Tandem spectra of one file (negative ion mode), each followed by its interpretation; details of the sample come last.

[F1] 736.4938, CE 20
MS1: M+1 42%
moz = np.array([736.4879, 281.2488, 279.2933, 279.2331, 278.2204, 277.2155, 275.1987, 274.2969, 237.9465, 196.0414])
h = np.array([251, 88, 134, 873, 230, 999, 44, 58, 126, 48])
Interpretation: [M-H]- of PE 36:5, C41H72NO8P. Confidence 0.96. Retention time: 231 s.
Annotated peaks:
736.4879: precursor
281.2488: C18H33O2-
279.2331: C18H31O2-
277.2155: C18H29O2-

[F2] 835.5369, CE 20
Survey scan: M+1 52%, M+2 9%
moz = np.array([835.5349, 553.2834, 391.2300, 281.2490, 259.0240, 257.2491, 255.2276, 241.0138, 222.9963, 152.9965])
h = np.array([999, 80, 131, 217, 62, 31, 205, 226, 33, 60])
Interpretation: Ion formula C43H80O13P-; adduct and structure open. Likely class: Glycerophospholipids. Confidence 0.99. Retention time: 237 s.
Annotated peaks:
835.5349: precursor
391.2300: C26H31O3-
281.2490: C18H33O2-
257.2491: C16H33O2-
152.9965: C3H6O5P-

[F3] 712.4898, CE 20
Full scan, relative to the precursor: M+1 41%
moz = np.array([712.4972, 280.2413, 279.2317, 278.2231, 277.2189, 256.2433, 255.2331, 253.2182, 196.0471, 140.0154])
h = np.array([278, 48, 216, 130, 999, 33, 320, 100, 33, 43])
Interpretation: C39H71NO8P-; most likely C39H72NO8P as [M-H]-. No structure assigned. Likely class: Glycerophospholipids. Confidence 0.96. Retention time: 238 s.
Annotated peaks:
712.4972: precursor
279.2317: C18H31O2-
277.2189: C18H29O2-
255.2331: C16H31O2-
253.2182: C16H29O2-

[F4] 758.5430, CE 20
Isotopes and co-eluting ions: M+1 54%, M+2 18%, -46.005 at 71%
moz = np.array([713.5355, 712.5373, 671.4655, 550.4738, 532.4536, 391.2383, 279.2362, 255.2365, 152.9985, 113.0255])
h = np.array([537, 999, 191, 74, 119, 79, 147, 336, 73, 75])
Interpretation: Ion formula C41H76NO11-; adduct and structure open. Likely class: Sphingolipids. Confidence 0.97. Retention time: 229 s.
Annotated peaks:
712.5373: C40H74NO9- (loss of CH2O2)
671.4655: C36H65NO10-•
532.4536: C34H60O4-•
113.0255: C5H5O3-

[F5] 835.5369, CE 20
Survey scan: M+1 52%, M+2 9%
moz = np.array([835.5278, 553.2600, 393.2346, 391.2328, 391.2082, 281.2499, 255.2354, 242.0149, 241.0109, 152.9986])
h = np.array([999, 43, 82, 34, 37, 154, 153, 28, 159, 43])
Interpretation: Head-group and chain ions give phosphatidylinositol: PI 16:0_18:1, C43H81O13P, [M-H]-. Retention time: 237 s.
Annotated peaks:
835.5278: precursor
391.2328: C19H35O8-
281.2499: C18H33O2-
241.0109: C6H10O8P-

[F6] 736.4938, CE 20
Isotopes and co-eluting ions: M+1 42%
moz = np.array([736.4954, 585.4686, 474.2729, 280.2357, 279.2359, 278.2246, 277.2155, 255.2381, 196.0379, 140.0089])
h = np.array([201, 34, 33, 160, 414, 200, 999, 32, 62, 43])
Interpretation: phosphatidylethanolamine; PE 18:2_18:3; C41H72NO8P; [M-H]-. Double-bond positions are not determined. Retention time: 232 s.
Annotated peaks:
736.4954: precursor
277.2155: C18H29O2-
196.0379: C5H11NO5P-

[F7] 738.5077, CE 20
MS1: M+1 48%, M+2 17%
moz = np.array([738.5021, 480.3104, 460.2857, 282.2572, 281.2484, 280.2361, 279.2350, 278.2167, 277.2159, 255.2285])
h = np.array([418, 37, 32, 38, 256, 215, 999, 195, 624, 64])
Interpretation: [M-H]- of PE 18:2_18:2, C41H74NO8P (rule-based lipid annotation). Chain lengths come from the fragments; sn-positions and double-bond positions are open. Retention time: 244 s.
Annotated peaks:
738.5021: precursor
281.2484: C18H33O2-
279.2350: C18H31O2-
277.2159: C18H29O2-

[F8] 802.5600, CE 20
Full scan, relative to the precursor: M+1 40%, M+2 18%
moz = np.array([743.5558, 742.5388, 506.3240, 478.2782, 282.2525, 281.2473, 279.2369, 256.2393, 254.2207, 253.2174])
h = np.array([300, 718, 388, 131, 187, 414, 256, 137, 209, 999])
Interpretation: Lipid: PC 16:1_18:1 (C42H80NO8P, [M+HCOO]-). Double-bond positions are not determined. Retention time: 248 s.
Annotated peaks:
742.5388: C41H77NO8P- (loss of C2H4O2)
506.3240: C25H49NO7P-
478.2782: C19H45NO10P-
281.2473: C18H33O2-
253.2174: C16H29O2-

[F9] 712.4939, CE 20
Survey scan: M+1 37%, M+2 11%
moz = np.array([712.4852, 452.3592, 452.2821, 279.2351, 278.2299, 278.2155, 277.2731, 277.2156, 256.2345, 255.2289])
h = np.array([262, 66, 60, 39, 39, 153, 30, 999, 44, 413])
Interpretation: C39H71NO8P-; most likely C39H72NO8P as [M-H]-. No structure assigned. Likely class: Glycerophospholipids. Confidence 0.99. Retention time: 242 s.
Annotated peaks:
712.4852: precursor
277.2156: C18H29O2-

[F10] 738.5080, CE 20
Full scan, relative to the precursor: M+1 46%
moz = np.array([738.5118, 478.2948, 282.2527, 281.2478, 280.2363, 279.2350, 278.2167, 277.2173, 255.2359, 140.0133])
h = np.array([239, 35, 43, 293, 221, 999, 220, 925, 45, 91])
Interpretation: Lipid: PE 18:2_18:2 (C41H74NO8P, [M-H]-). Retention time: 245 s.
Annotated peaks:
738.5118: precursor
281.2478: C18H33O2-
279.2350: C18H31O2-
277.2173: C18H29O2-

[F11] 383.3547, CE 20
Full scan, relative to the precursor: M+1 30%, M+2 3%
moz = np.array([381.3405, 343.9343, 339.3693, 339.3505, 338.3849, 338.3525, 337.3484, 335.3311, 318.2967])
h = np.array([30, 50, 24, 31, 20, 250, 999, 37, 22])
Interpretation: [M-H]-, C24H48O3, CCCCCCCCCCCCCCCCCCCCCCC(O)C(=O)O, 2-Hydroxylignoceric acid [level 2] In shorthand, FA 24:0;O. The spectrum does not place double bonds or branches. Class: Fatty Acyls. Retention time: 239 s.
Annotated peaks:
337.3484: C23H45O- (loss of CH2O2)
335.3311: C23H43O- (loss of CH4O2)

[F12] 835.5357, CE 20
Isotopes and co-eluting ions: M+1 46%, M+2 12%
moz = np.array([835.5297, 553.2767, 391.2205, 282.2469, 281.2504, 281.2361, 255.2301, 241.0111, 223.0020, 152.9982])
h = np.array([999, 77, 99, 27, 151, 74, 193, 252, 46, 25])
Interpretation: Ion formula C43H80O13P-; adduct and structure open. Likely class: Glycerophospholipids. Confidence 1.00. Retention time: 236 s.
Annotated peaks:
835.5297: precursor
553.2767: C25H46O11P-
281.2504: C18H33O2-
241.0111: C6H10O8P-

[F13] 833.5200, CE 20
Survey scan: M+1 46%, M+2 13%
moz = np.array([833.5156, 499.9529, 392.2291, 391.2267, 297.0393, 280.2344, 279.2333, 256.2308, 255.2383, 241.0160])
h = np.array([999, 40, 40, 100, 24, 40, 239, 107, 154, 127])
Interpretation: C43H78O13P-; most likely C43H79O13P as [M-H]-. No structure assigned. Likely class: Glycerophospholipids. Confidence 0.95. Retention time: 226 s.
Annotated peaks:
833.5156: precursor
279.2333: C18H31O2-

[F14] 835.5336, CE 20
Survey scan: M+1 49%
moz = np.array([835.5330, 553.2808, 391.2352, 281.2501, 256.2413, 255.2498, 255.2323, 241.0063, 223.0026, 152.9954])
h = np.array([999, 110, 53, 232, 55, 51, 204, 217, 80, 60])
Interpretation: C43H80O13P-; most likely C43H81O13P as [M-H]-. No structure assigned. Likely class: Glycerophospholipids. Confidence 0.93. Retention time: 233 s.
Annotated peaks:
835.5330: precursor
553.2808: C25H46O11P-
391.2352: C19H35O8-
281.2501: C18H33O2-
255.2323: C16H31O2-
152.9954: C3H6O5P-

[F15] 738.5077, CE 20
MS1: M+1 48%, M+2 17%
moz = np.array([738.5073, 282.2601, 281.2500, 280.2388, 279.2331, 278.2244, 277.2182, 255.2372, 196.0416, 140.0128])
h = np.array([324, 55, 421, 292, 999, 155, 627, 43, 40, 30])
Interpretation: Level 3: PE 36:4 | C41H74NO8P | [M-H]-. Retention time: 244 s.
Annotated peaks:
738.5073: precursor
281.2500: C18H33O2-
279.2331: C18H31O2-
277.2182: C18H29O2-

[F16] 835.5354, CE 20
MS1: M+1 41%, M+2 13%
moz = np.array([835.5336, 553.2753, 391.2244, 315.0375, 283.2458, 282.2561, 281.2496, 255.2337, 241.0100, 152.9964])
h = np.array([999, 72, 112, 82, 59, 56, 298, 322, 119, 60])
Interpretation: Head-group and chain ions give phosphatidylinositol: PI 16:0_18:1, C43H81O13P, [M-H]-. Chain lengths come from the fragments; sn-positions and double-bond positions are open. Retention time: 234 s.
Annotated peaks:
835.5336: precursor
553.2753: C25H46O11P-
391.2244: C19H36O6P-
281.2496: C18H33O2-
255.2337: C16H31O2-
241.0100: C6H10O8P-
152.9964: C3H6O5P-

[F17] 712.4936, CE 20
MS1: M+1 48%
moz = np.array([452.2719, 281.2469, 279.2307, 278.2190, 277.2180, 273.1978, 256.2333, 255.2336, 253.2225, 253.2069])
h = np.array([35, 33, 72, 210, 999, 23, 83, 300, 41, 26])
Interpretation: [M-H]- of PE 16:0_18:3, C39H72NO8P (rule-based lipid annotation). Retention time: 238 s.
Annotated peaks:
277.2180: C18H29O2-
255.2336: C16H31O2-

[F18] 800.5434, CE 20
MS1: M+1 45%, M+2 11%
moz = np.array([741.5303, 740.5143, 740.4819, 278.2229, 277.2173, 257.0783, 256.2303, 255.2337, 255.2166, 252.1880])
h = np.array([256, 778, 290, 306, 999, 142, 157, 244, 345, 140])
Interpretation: C43H79NO10P-; most likely C42H78NO8P as [M+HCOO]-. No structure assigned. Likely class: Glycerophospholipids. Confidence 0.96. Retention time: 242 s.
Annotated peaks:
741.5303: C41H76NO8P-•
740.4819: C40H71NO9P- (loss of C3H8O)
277.2173: C18H29O2-
257.0783: C8H18O7P-
255.2337: C16H31O2-

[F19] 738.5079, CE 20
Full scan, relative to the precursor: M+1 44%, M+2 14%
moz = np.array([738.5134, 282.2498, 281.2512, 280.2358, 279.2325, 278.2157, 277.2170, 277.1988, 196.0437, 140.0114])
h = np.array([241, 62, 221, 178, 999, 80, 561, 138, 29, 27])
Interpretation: PE 18:2_18:2, C41H74NO8P, [M-H]-; phosphatidylethanolamine by its class-specific fragments. Retention time: 243 s.
Annotated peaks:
738.5134: precursor
279.2325: C18H31O2-
277.2170: C18H29O2-

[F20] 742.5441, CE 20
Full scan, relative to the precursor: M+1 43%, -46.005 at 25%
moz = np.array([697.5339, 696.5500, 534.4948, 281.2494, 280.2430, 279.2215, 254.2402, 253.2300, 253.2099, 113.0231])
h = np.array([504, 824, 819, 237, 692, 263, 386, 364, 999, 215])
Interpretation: Unknown. Retention time: 234 s.

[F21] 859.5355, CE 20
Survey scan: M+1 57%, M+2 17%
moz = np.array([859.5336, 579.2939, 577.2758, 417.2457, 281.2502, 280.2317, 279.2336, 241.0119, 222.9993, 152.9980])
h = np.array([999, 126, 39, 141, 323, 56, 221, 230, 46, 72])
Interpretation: PI 18:1_18:2, C45H81O13P, [M-H]-; phosphatidylinositol by its class-specific fragments. Retention time: 227 s.
Annotated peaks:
859.5336: precursor
579.2939: C27H48O11P-
577.2758: C27H46O11P-
417.2457: C28H33O3-
281.2502: C18H33O2-
279.2336: C18H31O2-
241.0119: C6H10O8P-

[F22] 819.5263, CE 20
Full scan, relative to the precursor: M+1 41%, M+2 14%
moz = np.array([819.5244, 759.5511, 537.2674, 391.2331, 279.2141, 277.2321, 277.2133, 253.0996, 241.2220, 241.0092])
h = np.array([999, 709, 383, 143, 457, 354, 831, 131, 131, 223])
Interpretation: No annotation. Retention time: 230 s.

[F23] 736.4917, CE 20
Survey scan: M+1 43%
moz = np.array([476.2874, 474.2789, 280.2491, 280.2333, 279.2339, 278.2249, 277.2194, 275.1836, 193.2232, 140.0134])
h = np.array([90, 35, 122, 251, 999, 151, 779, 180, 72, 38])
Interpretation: phosphatidylethanolamine; PE 18:2_18:3; C41H72NO8P; [M-H]-. Retention time: 231 s.
Annotated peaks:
279.2339: C18H31O2-
277.2194: C18H29O2-

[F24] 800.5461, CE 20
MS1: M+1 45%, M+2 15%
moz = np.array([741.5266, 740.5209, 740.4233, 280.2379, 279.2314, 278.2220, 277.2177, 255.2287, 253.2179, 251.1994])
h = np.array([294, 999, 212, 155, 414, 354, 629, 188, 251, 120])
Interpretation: Head-group and chain ions give phosphatidylcholine: PC 16:1_18:2, C42H78NO8P, [M+HCOO]-. Retention time: 237 s.
Annotated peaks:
740.5209: C41H75NO8P- (loss of C2H4O2)
279.2314: C18H31O2-
277.2177: C18H29O2-
253.2179: C16H29O2-

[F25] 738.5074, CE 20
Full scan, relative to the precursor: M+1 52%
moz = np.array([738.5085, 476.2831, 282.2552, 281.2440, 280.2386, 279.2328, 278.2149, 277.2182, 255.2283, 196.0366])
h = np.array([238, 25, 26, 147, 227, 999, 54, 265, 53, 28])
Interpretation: [M-H]- of PE 18:2_18:2, C41H74NO8P (rule-based lipid annotation). Retention time: 241 s.
Annotated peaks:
738.5085: precursor
279.2328: C18H31O2-
277.2182: C18H29O2-

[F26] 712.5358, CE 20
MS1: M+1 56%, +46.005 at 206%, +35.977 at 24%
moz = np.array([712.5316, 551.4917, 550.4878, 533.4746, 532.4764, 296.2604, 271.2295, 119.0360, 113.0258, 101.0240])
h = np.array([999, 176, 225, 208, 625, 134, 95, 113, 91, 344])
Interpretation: C40H74NO9-; most likely C40H75NO9 as [M-H]-. No structure assigned. Likely class: Sphingolipids. Confidence 0.97. Retention time: 226 s.
Annotated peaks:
712.5316: precursor
550.4878: C34H64NO4-
532.4764: C34H62NO3-
296.2604: C18H34NO2-
271.2295: C16H31O3-
119.0360: C4H7O4-
101.0240: C4H5O3-

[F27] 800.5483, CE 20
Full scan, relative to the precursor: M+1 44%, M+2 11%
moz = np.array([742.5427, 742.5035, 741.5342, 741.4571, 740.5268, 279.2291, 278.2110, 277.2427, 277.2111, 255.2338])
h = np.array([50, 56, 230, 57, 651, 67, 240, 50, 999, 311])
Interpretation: C43H79NO10P-; most likely C42H78NO8P as [M+HCOO]-. No structure assigned. Likely class: Glycerophospholipids. Confidence 0.96. Retention time: 240 s.
Annotated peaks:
742.5035: C40H73NO9P- (loss of C3H6O)
740.5268: C41H75NO8P- (loss of C2H4O2)
278.2110: C17H28NO2-
255.2338: C16H31O2-

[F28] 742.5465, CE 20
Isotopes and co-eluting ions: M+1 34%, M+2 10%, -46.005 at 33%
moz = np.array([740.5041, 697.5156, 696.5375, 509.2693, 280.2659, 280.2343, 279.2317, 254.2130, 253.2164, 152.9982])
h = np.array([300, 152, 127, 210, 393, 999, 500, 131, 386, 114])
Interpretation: Not annotated. Retention time: 235 s.

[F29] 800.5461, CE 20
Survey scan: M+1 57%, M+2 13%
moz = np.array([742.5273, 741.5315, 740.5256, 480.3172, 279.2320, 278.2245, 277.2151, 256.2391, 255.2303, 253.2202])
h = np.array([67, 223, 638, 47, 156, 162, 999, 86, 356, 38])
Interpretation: PC 16:0_18:3, C42H78NO8P, [M+HCOO]-; phosphatidylcholine by its class-specific fragments. Retention time: 239 s.
Annotated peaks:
740.5256: C41H75NO8P- (loss of C2H4O2)
279.2320: C18H31O2-

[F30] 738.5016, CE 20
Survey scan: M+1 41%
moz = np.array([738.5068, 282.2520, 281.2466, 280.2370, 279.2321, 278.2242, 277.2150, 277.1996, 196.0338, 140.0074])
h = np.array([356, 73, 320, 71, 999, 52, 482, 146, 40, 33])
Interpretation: C41H73NO8P-; most likely C41H74NO8P as [M-H]-. No structure assigned. Likely class: Glycerophospholipids. Confidence 0.96. Retention time: 245 s.
Annotated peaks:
738.5068: precursor
281.2466: C18H33O2-
279.2321: C18H31O2-

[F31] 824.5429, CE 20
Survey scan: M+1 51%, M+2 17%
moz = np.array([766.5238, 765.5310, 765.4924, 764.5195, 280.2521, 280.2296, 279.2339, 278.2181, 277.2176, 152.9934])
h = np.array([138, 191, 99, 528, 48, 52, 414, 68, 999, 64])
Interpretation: [M+HCOO]- of PC 18:2_18:3, C44H78NO8P (rule-based lipid annotation). Retention time: 230 s.
Annotated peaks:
765.5310: C43H76NO8P-•
764.5195: C43H75NO8P- (loss of C2H4O2)
280.2296: C17H30NO2-
279.2339: C18H31O2-
277.2176: C18H29O2-

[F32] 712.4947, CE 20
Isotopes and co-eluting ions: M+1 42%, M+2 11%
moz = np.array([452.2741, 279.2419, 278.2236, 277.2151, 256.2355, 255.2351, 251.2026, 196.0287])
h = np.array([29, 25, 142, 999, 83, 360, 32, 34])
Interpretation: phosphatidylethanolamine; PE 16:0_18:3; C39H72NO8P; [M-H]-. Chain lengths come from the fragments; sn-positions and double-bond positions are open. Retention time: 240 s.
Annotated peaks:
277.2151: C18H29O2-

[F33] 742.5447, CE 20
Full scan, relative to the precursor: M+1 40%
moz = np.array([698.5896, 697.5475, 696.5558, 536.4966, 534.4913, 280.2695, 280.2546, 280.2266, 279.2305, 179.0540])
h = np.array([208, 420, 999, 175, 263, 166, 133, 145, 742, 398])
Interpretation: No annotation. Retention time: 232 s.

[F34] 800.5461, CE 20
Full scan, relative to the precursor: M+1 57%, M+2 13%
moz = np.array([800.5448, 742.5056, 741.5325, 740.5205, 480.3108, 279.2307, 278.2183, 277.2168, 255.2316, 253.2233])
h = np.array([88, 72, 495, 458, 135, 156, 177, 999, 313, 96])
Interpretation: phosphatidylcholine; PC 16:0_18:3; C42H78NO8P; [M+HCOO]-. Chain lengths come from the fragments; sn-positions and double-bond positions are open. Retention time: 238 s.
Annotated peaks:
800.5448: precursor
742.5056: C40H73NO9P- (loss of C3H6O)
741.5325: C41H76NO8P-•
740.5205: C41H75NO8P- (loss of C2H4O2)
480.3108: C23H47NO7P-
277.2168: C18H29O2-
255.2316: C16H31O2-

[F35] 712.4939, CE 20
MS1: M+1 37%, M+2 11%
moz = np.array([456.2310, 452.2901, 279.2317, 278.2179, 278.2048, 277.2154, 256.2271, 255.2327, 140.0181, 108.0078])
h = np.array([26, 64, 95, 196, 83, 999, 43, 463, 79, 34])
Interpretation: C39H71NO8P-; most likely C39H72NO8P as [M-H]-. No structure assigned. Likely class: Glycerophospholipids. Confidence 0.97. Retention time: 242 s.
Annotated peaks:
279.2317: C18H31O2-
277.2154: C18H29O2-
256.2271: C15H30NO2-
255.2327: C16H31O2-

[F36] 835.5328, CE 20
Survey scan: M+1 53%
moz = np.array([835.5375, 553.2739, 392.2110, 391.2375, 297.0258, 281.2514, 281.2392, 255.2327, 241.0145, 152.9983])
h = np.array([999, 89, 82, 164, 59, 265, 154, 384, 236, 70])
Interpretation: PI 16:0_18:1, C43H81O13P, [M-H]-; phosphatidylinositol by its class-specific fragments. Retention time: 236 s.
Annotated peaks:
835.5375: precursor
392.2110: C22H33O4P-•
297.0258: C12H9O9-
255.2327: C16H31O2-

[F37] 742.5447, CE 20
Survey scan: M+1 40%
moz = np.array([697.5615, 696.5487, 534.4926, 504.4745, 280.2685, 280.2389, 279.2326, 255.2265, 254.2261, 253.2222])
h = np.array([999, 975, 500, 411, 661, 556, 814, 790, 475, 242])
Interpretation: Unknown. Retention time: 233 s.

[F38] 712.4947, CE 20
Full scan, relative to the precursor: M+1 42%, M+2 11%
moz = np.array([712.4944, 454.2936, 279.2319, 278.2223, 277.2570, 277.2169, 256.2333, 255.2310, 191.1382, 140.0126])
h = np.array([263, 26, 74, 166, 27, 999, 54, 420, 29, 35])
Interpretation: Fragments are those of a phosphatidylethanolamine. Mass fits PE 16:0_18:3, C39H72NO8P, as [M-H]-. Double-bond positions are not determined. Retention time: 240 s.
Annotated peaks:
712.4944: precursor
279.2319: C18H31O2-
277.2169: C18H29O2-
255.2310: C16H31O2-

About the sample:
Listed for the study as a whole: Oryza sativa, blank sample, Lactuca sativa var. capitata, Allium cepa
MS platform: Waters Xevo G2 Q-Tof
Sample metadata: biomaterial provider: Hoshi University; tissue: fruit storage parenchyma(fruit flesh), septum; organism: Citrus sphaerocarpa
Title: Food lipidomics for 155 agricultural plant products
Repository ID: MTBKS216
